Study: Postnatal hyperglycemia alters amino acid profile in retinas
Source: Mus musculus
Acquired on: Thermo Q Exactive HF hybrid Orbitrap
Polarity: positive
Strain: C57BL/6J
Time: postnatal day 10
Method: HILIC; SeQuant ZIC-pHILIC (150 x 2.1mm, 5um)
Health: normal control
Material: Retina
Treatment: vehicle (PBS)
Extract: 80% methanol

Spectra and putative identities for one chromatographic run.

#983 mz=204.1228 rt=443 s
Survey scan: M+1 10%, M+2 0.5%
60.082:20[C3H10N+ protonated trimethylamine] 85.029:100[C4H5O2+ acylcarnitine marker] 145.050:19[C6H9O4+ (C3H9N lost)] 204.123:72[precursor]
What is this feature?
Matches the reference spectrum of Acetylcarnitine. Formula C9H17NO4, ion [M+H]+, structure C(C)(=O)OC(CC(=O)[O-])C[N+](C)(C)C.

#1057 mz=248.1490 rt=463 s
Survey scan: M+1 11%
57.034:4 60.082:14[C3H10N+] 85.029:84[C4H5O2+] 87.045:3 103.039:9[C4H7O3+] 145.050:4 189.076:16[C8H13O5+ (C3H9N lost)] 248.149:100[precursor]
Annotation?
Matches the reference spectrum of CAR 4:0;O: C11H21NO5, ion [M+H]+.

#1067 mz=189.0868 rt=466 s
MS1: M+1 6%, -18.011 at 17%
56.050:3 84.045:66[C4H6NO+] 85.029:4 129.066:4[C5H9N2O2+ (C2H4O2 lost)] 130.050:100[C5H8NO3+ (C2H5NO lost)] 143.082:4[C6H11N2O2+ (CH2O2 lost)] 147.076:6[C5H11N2O3+ (C2H2O lost)] 172.060:13[C7H10NO4+ (NH3 lost)]
What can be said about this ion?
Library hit: Aceglutamide; C7H12N2O4; [M+H]+; CC(=O)NC(CCC(N)=O)C(=O)O. Regioisomers cannot be ruled out by MS2. Compound class: Organic acids and derivatives > Carboxylic acids and derivatives.

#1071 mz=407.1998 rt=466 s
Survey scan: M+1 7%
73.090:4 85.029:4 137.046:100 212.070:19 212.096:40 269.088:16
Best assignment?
No confident match or formula.

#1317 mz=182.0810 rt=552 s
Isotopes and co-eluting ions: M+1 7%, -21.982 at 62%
91.055:49[C7H7+ (C2H5NO3 lost)] 95.050:19[C6H7O+ (C3H5NO2 lost)] 119.050:23[C8H7O+ (CH5NO2 lost)] 123.044:31[C7H7O2+ (C2H5NO lost)] 136.076:100[C8H10NO+ (CH2O2 lost)] 147.044:18[C9H7O2+ (H2O + NH3 lost)] 165.055:65[C9H9O3+ (NH3 lost)] 182.081:8[precursor]
Annotation?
[M+H]+, C9H11NO3, c1cc(O)ccc1CC(N)C(=O)O, Tyrosine [level 2]. Class: Organic acids and derivatives / Carboxylic acids and derivatives.

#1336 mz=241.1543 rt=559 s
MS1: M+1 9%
58.066:15[C3H8N+] 70.066:3[C4H8N+] 84.081:5[C5H10N+] 98.097:1 128.107:1 196.097:1[C10H14NO3+ (C2H7N lost)] 217.174:1 241.155:100[precursor]
What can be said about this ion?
The ion is C12H21N2O3+. Class: Carboxylic acids and derivatives.
Possible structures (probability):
N,N-dimethyl-prolyl-proline, C[N+]1(C)CCCC1C(=O)N1CCCC1C(=O)O as [M]+ 0.30
CN(C)CCC=CC(=O)N1CCCC1C(=O)O as [M+H]+ (in silico) 0.03
something else 0.67

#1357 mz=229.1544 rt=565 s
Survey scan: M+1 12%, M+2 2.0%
58.066:4[C3H8N+] 60.082:2 70.066:56[C4H8N+] 96.081:2 132.066:5[C5H10NO3+ (C6H11N lost)] 142.086:6[C7H12NO2+ (C4H9NO lost)] 214.862:4 229.155:100[precursor]
What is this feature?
The ion is C11H21N2O3+.
Possible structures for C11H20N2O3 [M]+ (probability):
Tmap, CC(C(=O)N1CCCC1C(=O)[O-])[N+](C)(C)C 0.30
something else 0.70

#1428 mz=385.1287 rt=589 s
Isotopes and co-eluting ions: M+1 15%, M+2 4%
88.022:62[C3H6NS+] 119.036:3[C5H3N4+] 134.027:67[C4H8NO2S+ (piece *SCCC(N)C(=O)O)] 136.062:100[C5H6N5+ protonated adenine] 250.075:23[C9H16NO5S+ (piece *C1OC(CSCCC(N)C(=O)O)C(O)C1O)] 385.129:58[precursor]
What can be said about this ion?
C14H20N6O5S, seen as [M+H]+. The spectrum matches S-adenosylhomocysteine, Nc1ncnc2c1ncn2C1OC(CSCCC(N)C(=O)O)C(O)C1O (MSI level 2). Stereochemistry is not determined. Belongs to Nucleosides, nucleotides, and analogues / 5-deoxyribonucleosides.

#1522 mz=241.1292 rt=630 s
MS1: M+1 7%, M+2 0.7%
68.050:4[C4H6N+] 95.061:7[C5H7N2+ (piece *Cc1cncn1C)] 96.069:12 97.076:4[C5H9N2+ (piece *Cc1cncn1C)] 109.076:32[C6H9N2+] 126.103:6[C6H12N3+] 153.066:4[C7H9N2O2+ (piece *C(Cc1cncn1C)C(=O)O)] 156.077:4 170.093:17[C7H12N3O2+ (piece *NC(Cc1cncn1C)C(=O)O)] 180.114:3[C9H14N3O+ (CH3NO2 lost)] 197.141:7[C9H17N4O+ (CO2 lost)] 216.258:7 224.103:7[C10H14N3O3+ (NH3 lost)] 241.130:100[precursor]
Which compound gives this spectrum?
Level 2: Anserine | C10H16N4O3 | [M+H]+ | Cn1cncc1CC(NC(=O)CCN)C(=O)O A positional isomer or stereoisomer could give the same spectrum. (Organic acids and derivatives > Peptidomimetics)

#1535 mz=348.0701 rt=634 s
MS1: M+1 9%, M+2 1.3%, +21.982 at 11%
97.029:5[C5H5O2+] 119.035:4[C5H3N4+] 136.062:100[C5H6N5+] 348.071:36[precursor]
Which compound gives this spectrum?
Level 2: adenosine 5'-monophosphate | C10H14N5O7P | [M+H]+ | C1(O)C(O)C(COP(=O)(O)O)OC1n1cnc2c(N)ncnc21 Ambiguous: 3'-AMP (Nc1ncnc2c1ncn2C1OC(CO)C(OP(=O)(O)O)C1O) fits too. Belongs to Purine nucleotides.

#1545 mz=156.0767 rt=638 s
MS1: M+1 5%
82.053:4 83.061:17[C4H7N2+ (piece *Cc1cnc[nH]1)] 93.045:12[C5H5N2+ (CH5NO2 lost)] 95.061:7[C5H7N2+ (CH3NO2 lost)] 110.072:100[C5H8N3+ histidine immonium] 156.077:27[precursor]
What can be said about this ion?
histidine, C6H9N3O2, [M+H]+, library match (level 2). SMILES NC(Cc1cnc[nH]1)C(=O)O

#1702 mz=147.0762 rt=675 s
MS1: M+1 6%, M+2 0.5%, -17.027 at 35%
56.050:7[C3H6N+ (C2H5NO3 lost)] 84.045:100[C4H6NO+ (CH5NO2 lost)] 101.071:4[C4H9N2O+ (CH2O2 lost)] 130.050:67[C5H8NO3+ (NH3 lost)] 147.076:5[precursor]
What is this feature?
Level 2: Glutamine | C5H10N2O3 | [M+H]+ | N=C(O)CCC(N)C(=O)O. Class: Carboxylic acids and derivatives.

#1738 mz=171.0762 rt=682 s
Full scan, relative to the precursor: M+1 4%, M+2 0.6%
56.050:6[C3H6N+] 84.045:82[C4H6NO+ (C3H5NO2 lost)] 130.050:100[C5H8NO3+ (C2H3N lost)]
Annotation?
The ion is C7H11N2O3+.

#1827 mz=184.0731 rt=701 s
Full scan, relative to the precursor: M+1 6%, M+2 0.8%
56.050:2[C3H6N+] 60.082:9[C3H10N+] 71.074:11 86.097:42[C5H12N+ (H3PO4 lost)] 98.985:20[H4O4P+ (C5H11N lost)] 104.108:2 125.000:22[C2H6O4P+ (C3H9N lost)] 184.073:100[precursor]
Identity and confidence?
The ion is C5H15NO4P+.

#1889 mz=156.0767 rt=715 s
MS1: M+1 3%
56.050:3[C3H6N+] 82.053:5 83.061:17[C4H7N2+ (piece *Cc1cnc[nH]1)] 93.045:12[C5H5N2+ (CH5NO2 lost)] 95.061:7[C5H7N2+ (CH3NO2 lost)] 110.072:100[C5H8N3+ histidine immonium] 156.077:29[precursor]
Annotation?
[M+H]+ of histidine (C6H9N3O2); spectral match. NC(Cc1cnc[nH]1)C(=O)O

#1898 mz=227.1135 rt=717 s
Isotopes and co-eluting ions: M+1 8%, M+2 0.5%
83.061:15[C4H7N2+ (piece *Cc1cnc[nH]1)] 93.045:11[C5H5N2+] 95.061:12[C5H7N2+] 110.072:100[C5H8N3+ histidine immonium] 122.072:8[C6H8N3+] 152.082:6[C7H10N3O+ (C2H5NO2 lost)] 156.077:54[C6H10N3O2+ (C3H5NO lost)] 164.082:12[C8H10N3O+ (CH5NO2 lost)] 180.077:12[C8H10N3O2+ (CH5NO lost)] 181.108:18[C8H13N4O+ (CH2O2 lost)] 192.077:5[C9H10N3O2+ (H2O + NH3 lost)] 209.103:7[C9H13N4O2+ (H2O lost)] 210.087:58[C9H12N3O3+ (NH3 lost)] 227.114:32[precursor]
Best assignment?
Level 2: Carnosine | C9H14N4O3 | [M+H]+ | NCCC(O)=NC(Cc1cnc[nH]1)C(=O)O. Class: Organic acids and derivatives / Peptidomimetics.

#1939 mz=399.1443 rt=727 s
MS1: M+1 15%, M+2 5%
56.050:12[C3H6N+] 61.011:4[C2H5S+] 69.034:6[C4H5O+] 97.029:27[C5H5O2+] 102.056:17[C4H8NO2+ (piece *CCC(N)C(=O)O)] 136.062:47[C5H6N5+ protonated adenine] 184.074:19 213.901:14 250.094:100[C10H12N5O3+ (piece *CC1OC(n2cnc3c(N)ncnc32)C(O)C1O)] 264.090:6[C10H18NO5S+] 298.097:27[C11H16N5O3S+] 399.145:35[precursor]
Annotation?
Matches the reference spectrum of S-adenosyl-L-methionine. Formula C15H23N6O5S, ion [M]+, structure c1(N)ncnc2c1ncn2C1OC(C[S+](C)CCC(N)C(=O)O)C(O)C1O. (Nucleosides, nucleotides, and analogues / 5-deoxyribonucleosides)

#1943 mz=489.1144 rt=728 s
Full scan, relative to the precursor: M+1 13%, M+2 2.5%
60.082:6[C3H10N+ protonated trimethylamine] 71.074:5 86.097:38[C5H12N+] 98.985:5[H4O4P+] 104.108:4[C5H14NO+ choline] 112.051:4[C4H6N3O+ (piece *n1ccc(N)nc1=O)] 125.000:25[C2H6O4P+] 184.073:44[C5H15NO4P+ phosphocholine head group] 226.083:3[C9H12N3O4+ (piece *CC1OC(n2ccc(N)nc2=O)C(O)C1O)] 264.040:62 280.094:3 360.061:11 378.071:10 489.115:100[precursor]
Best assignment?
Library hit: Citicoline; C14H27N4O11P2; [M]+; [N+](C)(C)(C)CCOP(=O)(O)OP(=O)(O)OCC1OC(n2ccc(N)nc2=O)C(O)C1O. Belongs to Nucleosides, nucleotides, and analogues > Pyrimidine nucleotides.

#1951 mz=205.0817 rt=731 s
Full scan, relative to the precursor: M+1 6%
56.050:12[C3H6N+] 68.050:3[C4H6N+] 76.040:68[C2H6NO2+] 84.045:100[C4H6NO+] 96.045:3[C5H6NO+] 130.050:88[C5H8NO3+ (C2H5NO2 lost)] 142.050:42[C6H8NO3+ (CH5NO2 lost)] 159.076:4[C6H11N2O3+ (CH2O2 lost)] 188.055:42[C7H10NO5+ (NH3 lost)] 205.082:24[precursor]
Best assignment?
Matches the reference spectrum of Glutamylglycine. Formula C7H12N2O5, ion [M+H]+, structure NC(CCC(=O)NCC(=O)O)C(=O)O.

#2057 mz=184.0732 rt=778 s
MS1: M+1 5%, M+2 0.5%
56.050:1 60.082:9[C3H10N+] 71.074:10 86.097:38[C5H12N+ (H3PO4 lost)] 98.985:17[H4O4P+ (C5H11N lost)] 104.108:2[C5H14NO+ (HPO3 lost)] 125.000:20[C2H6O4P+ (C3H9N lost)] 184.073:100[precursor]
Annotation?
The ion is C5H15NO4P+.

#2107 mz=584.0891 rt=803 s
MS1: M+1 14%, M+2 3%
69.034:7 97.029:100[C5H5O2+] 113.035:3[C4H5N2O2+] 210.975:4 210.999:21 405.010:82[C9H15N2O12P2+] 422.036:4
What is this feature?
C15H24N2O17P2, [M+NH4]+: Uridine diphosphate glucose or an isomer (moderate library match). O=c1ccn(C2OC(COP(=O)(O)OP(=O)(O)OC3OC(CO)C(O)C(O)C3O)C(O)C2O)c(=O)[nH]1

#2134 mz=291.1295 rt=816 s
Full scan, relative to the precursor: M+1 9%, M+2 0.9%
70.066:67[C4H8N+] 88.040:8[C3H6NO2+] 115.087:5[C5H11N2O+] 116.071:20[C5H10NO2+ (piece *CCCC(N)C(=O)O)] 133.097:11[C5H13N2O2+ (piece *NCCCC(N)C(=O)O)] 158.056:7[C5H8N3O3+] 158.092:7[C6H12N3O2+ (piece *C(=N)NCCCC(N)C(=O)O)] 159.076:6[C6H11N2O3+] 162.076:7[C6H12NO4+] 176.067:9[C5H10N3O4+ (piece *NC(=N)NC(CC(=O)O)C(=O)O)] 228.099:6[C9H14N3O4+ (CH5NO2 lost)] 246.109:4[C9H16N3O5+ (CH3NO lost)] 273.119:8[C10H17N4O5+ (H2O lost)] 291.130:100[precursor]
What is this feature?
[M+H]+ of C10H18N4O6: Argininosuccinic acid, N=C(NCCCC(N)C(=O)O)NC(CC(=O)O)C(=O)O. Class: Carboxylic acids and derivatives.
Possible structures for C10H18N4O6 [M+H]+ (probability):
Argininosuccinic acid, N=C(NCCCC(N)C(=O)O)NC(CC(=O)O)C(=O)O 0.97
something else 0.03

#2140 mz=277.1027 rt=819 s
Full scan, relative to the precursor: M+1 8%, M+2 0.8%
56.050:10[C3H6N+] 84.045:91[C4H6NO+] 85.029:3[C4H5O2+] 102.055:19[C4H8NO2+ (piece *CCC(N)C(=O)O)] 130.050:42[C5H8NO3+ (piece *C(=O)CCC(N)C(=O)O)] 148.061:100[C5H10NO4+ (piece *NC(CCC(=O)O)C(=O)O)] 213.863:9 214.071:9[C9H12NO5+ (CH5NO2 lost)] 260.077:11[C10H14NO7+ (NH3 lost)] 277.103:36[precursor]
Which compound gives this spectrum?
[M+H]+ of .gamma.-Glutamyl-L-glutamic Acid (C10H16N2O7); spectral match. NC(CCC(=O)NC(CCC(=O)O)C(=O)O)C(=O)O A positional isomer or stereoisomer could give the same spectrum. (Organic acids and derivatives / Carboxylic acids and derivatives)

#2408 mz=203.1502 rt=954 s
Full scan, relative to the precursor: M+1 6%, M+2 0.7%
70.066:66[C4H8N+] 71.061:23[C3H7N2+] 72.081:4[C4H10N+] 88.088:18[C3H10N3+] 115.087:9[C5H11N2O+ (C3H8N2O lost)] 116.071:24[C5H10NO2+ (C3H9N3 lost)] 133.097:10[C5H13N2O2+ (C3H6N2 lost)] 158.129:10[C7H16N3O+ (CH3NO lost)] 172.108:24[C7H14N3O2+ (CH5N lost)] 203.150:100[precursor]
Best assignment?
Level 2: Symmetric dimethylarginine | C8H18N4O2 | [M+H]+ | CN=C(NC)NCCCC(N)C(=O)O Ambiguous: N,N-dimethylarginine (CN(C)C(=N)NCCCC(N)C(=O)O) fits too.

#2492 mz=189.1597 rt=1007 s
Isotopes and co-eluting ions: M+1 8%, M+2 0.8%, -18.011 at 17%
56.050:6[C3H6N+] 60.082:44[C3H10N+ protonated trimethylamine] 67.055:8[C5H7+] 84.081:100[C5H10N+] 130.086:71[C6H12NO2+ (C3H9N lost)] 189.160:76[precursor]
Best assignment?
[M+H]+ of Nepsilon,nepsilon,nepsilon-trimethyllysine (C9H20N2O2); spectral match. C[N+](C)(C)CCCCC(N)C(=O)[O-] No standard was run, so an isomer is possible. (Organic acids and derivatives > Carboxylic acids and derivatives)

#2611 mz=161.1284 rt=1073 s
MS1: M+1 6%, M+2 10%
56.050:5[C3H6N+] 67.055:4[C5H7+ (C2H10N2O2 lost)] 72.081:20 84.081:100[C5H10N+ (C2H7NO2 lost)] 98.097:6[C6H12N+ (CH5NO2 lost)] 130.087:51[C6H12NO2+ (CH5N lost)] 144.101:4 161.129:15[precursor]
Best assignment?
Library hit: N-Methyllysine; C7H16N2O2; [M+H]+; CNCCCCC(N)C(=O)O. Compound class: Carboxylic acids and derivatives.

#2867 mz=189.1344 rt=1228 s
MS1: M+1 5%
54.013:2 56.050:2[C3H6N+] 60.056:9 63.041:2 67.055:5[C5H7+] 84.081:48[C5H10N+] 85.065:4[C5H9O+] 86.097:4[C5H12N+] 111.937:2 126.103:4[C6H12N3+ (CH5NO2 lost)] 130.086:11[C6H12NO2+ (piece *CCCCC(N)C(=O)O)] 144.113:45[C6H14N3O+ (CH3NO lost)] 172.108:19[C7H14N3O2+ (NH3 lost)] 189.135:100[precursor]
What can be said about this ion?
[M+H]+, C7H16N4O2, N=C(N)NCCCCC(N)C(=O)O, Homoarginine [level 2] Regioisomers cannot be ruled out by MS2.

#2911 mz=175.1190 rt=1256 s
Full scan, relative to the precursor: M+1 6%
60.056:42 70.066:100[C4H8N+] 72.081:3[C4H10N+] 112.087:3[C5H10N3+ (CH5NO2 lost)] 116.071:32[C5H10NO2+ (piece *CCCC(N)C(=O)O)] 130.098:14[C5H12N3O+ (CH3NO lost)] 158.093:15[C6H12N3O2+ (NH3 lost)] 175.119:79[precursor]
Which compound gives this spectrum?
C6H14N4O2, seen as [M+H]+. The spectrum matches Arginine, N=C(N)NCCCC(N)C(=O)O (MSI level 2). Stereochemistry is not determined.
